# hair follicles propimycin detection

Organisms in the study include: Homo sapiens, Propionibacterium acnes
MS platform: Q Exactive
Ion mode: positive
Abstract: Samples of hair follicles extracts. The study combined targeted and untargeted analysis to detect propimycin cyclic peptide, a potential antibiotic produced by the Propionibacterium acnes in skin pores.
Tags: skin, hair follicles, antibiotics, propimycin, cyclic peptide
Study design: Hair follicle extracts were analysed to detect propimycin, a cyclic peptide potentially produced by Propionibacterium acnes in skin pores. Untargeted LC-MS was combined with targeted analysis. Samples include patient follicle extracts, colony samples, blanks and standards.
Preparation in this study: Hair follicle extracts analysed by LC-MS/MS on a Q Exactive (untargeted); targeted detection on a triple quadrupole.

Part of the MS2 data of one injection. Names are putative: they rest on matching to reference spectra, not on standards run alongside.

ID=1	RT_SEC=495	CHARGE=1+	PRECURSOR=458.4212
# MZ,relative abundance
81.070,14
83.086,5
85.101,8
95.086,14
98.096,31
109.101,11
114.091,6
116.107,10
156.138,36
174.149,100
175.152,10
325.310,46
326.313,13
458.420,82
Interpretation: The ion is C27H56NO4+. Class: Fatty Acyls.

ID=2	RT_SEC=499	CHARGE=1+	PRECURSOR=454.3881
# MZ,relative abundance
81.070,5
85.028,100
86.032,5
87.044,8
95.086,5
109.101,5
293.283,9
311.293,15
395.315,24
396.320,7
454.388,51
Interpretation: The ion is C27H52NO4+. Class: Fatty Acyls.

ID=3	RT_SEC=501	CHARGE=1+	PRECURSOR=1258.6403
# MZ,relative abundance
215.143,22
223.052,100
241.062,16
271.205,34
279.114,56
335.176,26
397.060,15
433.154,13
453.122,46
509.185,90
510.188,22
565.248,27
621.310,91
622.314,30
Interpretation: Unknown.

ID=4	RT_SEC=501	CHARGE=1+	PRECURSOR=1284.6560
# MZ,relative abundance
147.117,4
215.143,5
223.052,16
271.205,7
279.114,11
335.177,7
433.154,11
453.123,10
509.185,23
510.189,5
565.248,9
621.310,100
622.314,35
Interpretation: No annotation.

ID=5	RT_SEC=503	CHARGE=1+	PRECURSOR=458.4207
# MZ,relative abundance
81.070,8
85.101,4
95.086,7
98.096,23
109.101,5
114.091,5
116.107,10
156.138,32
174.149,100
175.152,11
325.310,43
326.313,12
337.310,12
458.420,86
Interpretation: Peaks explained: 325.310 C21H41O2+, 174.149 C9H20NO2+, 156.138 C9H18NO+, 116.107 C6H14NO+, 98.096 C6H12N+, 81.070 C6H9+. The ion is C27H56NO4+. Class: Fatty Acyls.

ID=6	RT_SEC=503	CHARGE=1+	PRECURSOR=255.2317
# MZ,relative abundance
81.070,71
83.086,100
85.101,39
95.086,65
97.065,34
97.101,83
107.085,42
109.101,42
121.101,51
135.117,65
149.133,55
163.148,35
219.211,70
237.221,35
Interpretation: The ion is C16H31O2+. Class: Fatty Acyls.

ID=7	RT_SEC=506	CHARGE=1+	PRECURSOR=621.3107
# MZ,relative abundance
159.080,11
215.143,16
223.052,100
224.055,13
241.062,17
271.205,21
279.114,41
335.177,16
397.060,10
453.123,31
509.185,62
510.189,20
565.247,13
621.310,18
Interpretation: Fragment formulas: 509.185 C25H35O7P2+, 453.123 C21H27O7P2+, 279.114 C15H20O3P+, 271.205 C19H27O+, 241.062 C11H14O4P+, 223.052 C11H12O3P+. Ion C33H51O7P2+, likely [M+H]+ of C33H50O7P2; structure open. Class: Benzene and substituted derivatives.
Structure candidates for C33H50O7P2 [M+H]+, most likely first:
- CC(C)(C)c1ccc(OP2OCC3(CO2)COP(=O)(Oc2ccc(C(C)(C)C)cc2C(C)(C)C)OC3)c(C(C)(C)C)c1 0.30
- CC(C)(C)c1ccc(OP2(=O)OCC3(CO2)COP(=O)(c2ccc(C(C)(C)C)cc2C(C)(C)C)OC3)c(C(C)(C)C)c1 (in silico) 0.04
- other 0.66

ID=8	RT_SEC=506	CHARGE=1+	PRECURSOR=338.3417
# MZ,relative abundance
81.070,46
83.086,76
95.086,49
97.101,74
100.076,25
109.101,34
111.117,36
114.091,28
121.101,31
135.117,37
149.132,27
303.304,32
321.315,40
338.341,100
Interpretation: The ion is C22H44NO+. Class: Fatty Acyls.

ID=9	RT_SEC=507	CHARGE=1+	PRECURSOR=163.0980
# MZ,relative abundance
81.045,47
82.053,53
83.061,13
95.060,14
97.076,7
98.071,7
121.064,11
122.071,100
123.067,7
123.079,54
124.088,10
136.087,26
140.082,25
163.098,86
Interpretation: Peaks explained: 136.087 C7H10N3+, 122.071 C6H8N3+, 95.060 C5H7N2+, 81.045 C4H5N2+. The ion is C8H11N4+.

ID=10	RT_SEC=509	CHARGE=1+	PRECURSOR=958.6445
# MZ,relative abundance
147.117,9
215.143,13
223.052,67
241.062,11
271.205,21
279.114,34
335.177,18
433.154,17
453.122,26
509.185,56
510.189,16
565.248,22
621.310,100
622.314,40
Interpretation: Not annotated.

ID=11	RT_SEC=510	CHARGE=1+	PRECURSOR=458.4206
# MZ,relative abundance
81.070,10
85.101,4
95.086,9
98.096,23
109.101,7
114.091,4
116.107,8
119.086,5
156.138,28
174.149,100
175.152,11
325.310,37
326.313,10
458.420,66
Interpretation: Ion C27H56NO4+, likely [M+H]+ of C27H55NO4; structure open. Class: Fatty Acyls.

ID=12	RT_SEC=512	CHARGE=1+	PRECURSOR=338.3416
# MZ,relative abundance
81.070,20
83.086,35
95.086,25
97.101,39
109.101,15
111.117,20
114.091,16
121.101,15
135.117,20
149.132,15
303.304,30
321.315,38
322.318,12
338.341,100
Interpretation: Peaks explained: 321.315 C22H41O+, 303.304 C22H39+, 97.101 C7H13+, 83.086 C6H11+. The ion is C22H44NO+. Class: Fatty Acyls. Possibly formed in the source.

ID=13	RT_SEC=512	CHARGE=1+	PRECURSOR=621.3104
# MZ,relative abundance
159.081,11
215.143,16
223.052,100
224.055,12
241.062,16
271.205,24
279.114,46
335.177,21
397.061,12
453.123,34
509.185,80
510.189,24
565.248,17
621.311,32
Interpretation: Ion C33H51O7P2+, likely [M+H]+ of C33H50O7P2; structure open. Class: Benzene and substituted derivatives.
Structure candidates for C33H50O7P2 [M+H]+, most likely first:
- CC(C)(C)c1ccc(OP2OCC3(CO2)COP(=O)(Oc2ccc(C(C)(C)C)cc2C(C)(C)C)OC3)c(C(C)(C)C)c1 0.30
- CC(C)(C)c1ccc(OP2(=O)OCC3(CO2)COP(=O)(c2ccc(C(C)(C)C)cc2C(C)(C)C)OC3)c(C(C)(C)C)c1 (in silico) 0.04
- other 0.66

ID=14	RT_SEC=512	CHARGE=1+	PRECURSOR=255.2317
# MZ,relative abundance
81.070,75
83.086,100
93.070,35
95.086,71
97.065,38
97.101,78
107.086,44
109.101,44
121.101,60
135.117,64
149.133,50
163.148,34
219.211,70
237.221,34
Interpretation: The ion is C16H31O2+. Class: Fatty Acyls. Possibly formed in the source.

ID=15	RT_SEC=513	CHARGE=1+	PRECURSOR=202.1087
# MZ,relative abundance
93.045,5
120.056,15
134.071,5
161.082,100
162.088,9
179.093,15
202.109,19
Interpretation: Fragment formulas: 161.082 C8H9N4+, 134.071 C7H8N3+, 120.056 C6H6N3+, 93.045 C5H5N2+. The ion is C10H12N5+.

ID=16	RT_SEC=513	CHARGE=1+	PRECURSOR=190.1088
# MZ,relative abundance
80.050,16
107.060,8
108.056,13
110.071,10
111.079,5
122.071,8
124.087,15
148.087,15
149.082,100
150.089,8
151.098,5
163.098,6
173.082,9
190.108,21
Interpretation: The ion is C9H12N5+.

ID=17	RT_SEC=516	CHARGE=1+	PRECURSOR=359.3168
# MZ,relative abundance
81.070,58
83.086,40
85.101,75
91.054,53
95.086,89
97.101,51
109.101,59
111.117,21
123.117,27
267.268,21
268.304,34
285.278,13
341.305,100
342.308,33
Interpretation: Assigned ions: 341.305 C21H41O3+, 95.086 C7H11+. Tentative: MG 18:0 (C21H42O4, [M+H]+). Branching and the place of the chain on the backbone are not determined. (monoacylglycerol)

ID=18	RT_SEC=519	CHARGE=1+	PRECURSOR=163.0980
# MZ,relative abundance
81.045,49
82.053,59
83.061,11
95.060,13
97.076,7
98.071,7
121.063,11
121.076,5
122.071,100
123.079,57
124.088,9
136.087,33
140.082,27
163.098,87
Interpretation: The ion is C8H11N4+.

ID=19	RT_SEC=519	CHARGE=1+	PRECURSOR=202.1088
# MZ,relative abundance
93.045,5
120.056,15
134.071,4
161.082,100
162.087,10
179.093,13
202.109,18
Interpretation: Fragment formulas: 161.082 C8H9N4+, 120.056 C6H6N3+, 93.045 C5H5N2+. The ion is C10H12N5+.

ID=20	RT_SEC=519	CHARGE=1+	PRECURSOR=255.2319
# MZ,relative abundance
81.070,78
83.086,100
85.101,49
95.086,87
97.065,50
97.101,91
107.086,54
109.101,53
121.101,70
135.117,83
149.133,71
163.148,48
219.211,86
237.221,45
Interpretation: Peaks explained: 97.101 C7H13+, 83.086 C6H11+. The ion is C16H31O2+. Class: Fatty Acyls.

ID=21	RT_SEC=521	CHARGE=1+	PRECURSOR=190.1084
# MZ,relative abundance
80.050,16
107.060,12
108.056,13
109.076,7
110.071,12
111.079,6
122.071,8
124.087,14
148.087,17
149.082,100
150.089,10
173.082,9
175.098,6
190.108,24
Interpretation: Fragments: 149.082 C7H9N4+, 148.087 C8H10N3+, 124.087 C6H10N3+, 80.050 C5H6N+. The ion is C9H12N5+.

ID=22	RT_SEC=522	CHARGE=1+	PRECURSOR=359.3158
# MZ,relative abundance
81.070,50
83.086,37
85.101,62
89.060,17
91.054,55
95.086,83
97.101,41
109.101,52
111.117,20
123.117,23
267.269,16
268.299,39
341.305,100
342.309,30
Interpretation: Losses: H2O (water) to 341.305. [M+H]+ of C21H42O4. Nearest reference: MG 18:0; the fit is partial. Class: monoacylglycerol.

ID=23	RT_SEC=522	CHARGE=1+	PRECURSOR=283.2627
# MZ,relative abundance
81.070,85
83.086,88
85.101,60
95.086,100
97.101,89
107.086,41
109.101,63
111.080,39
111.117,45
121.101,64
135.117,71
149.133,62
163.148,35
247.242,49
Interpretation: [M+H]+ of C18H34O2. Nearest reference: FA 18:1; the fit is partial. The chain is known only by its carbons and double bonds. (fatty acid)

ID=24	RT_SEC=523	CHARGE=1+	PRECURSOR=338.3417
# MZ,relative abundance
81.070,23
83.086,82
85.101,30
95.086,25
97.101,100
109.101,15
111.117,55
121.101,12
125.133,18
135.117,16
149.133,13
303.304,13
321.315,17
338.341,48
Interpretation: The ion is C22H44NO+. Class: Fatty Acyls.

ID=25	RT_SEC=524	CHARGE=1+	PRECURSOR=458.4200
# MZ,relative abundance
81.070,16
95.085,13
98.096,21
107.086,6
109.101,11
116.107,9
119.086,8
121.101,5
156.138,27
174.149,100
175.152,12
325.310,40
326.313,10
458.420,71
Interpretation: Peaks explained: 325.310 C21H41O2+, 174.149 C9H20NO2+, 156.138 C9H18NO+, 98.096 C6H12N+, 95.085 C7H11+, 81.070 C6H9+. The ion is C27H56NO4+. Class: Fatty Acyls.

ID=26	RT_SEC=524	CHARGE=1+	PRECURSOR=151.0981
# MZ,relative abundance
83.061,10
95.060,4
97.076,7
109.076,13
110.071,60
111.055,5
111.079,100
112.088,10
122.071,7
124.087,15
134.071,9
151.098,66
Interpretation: The ion is C7H11N4+.

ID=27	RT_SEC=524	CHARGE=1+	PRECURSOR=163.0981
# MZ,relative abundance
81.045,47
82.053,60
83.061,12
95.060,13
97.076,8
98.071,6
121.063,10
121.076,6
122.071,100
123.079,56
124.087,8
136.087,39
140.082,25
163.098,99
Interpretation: The ion is C8H11N4+.

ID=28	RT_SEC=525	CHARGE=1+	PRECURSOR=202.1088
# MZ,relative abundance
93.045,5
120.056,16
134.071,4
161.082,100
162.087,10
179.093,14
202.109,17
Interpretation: The ion is C10H12N5+.

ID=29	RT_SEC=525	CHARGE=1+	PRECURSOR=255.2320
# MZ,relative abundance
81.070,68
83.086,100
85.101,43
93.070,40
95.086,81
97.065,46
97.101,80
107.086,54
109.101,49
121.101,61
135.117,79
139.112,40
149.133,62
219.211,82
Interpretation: The ion is C16H31O2+. Class: Fatty Acyls.

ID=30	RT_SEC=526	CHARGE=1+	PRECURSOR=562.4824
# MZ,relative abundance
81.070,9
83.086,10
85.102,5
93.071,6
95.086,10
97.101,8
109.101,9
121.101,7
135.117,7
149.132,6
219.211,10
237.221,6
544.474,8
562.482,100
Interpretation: Assigned ions: 219.211 C16H27+, 95.086 C7H11+, 83.086 C6H11+, 81.070 C6H9+. Ion formula probably C35H64NO4+.

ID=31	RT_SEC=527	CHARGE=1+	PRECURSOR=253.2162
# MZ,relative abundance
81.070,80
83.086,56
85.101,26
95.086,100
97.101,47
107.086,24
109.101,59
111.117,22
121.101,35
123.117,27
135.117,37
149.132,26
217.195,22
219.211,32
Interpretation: The ion is C16H29O2+. Class: Fatty Acyls.

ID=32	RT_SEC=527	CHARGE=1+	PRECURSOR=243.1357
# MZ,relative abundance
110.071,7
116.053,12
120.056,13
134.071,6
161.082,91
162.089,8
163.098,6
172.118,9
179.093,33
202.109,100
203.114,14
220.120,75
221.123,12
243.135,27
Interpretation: The ion is C12H15N6+. Another ion of the same compound would help confirm this.

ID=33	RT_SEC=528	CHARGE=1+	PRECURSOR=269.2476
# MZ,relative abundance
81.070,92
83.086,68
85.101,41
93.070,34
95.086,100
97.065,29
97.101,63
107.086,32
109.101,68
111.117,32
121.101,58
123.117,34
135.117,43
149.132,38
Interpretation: Ion C17H33O2+, likely [M+H]+ of C17H32O2; structure open.
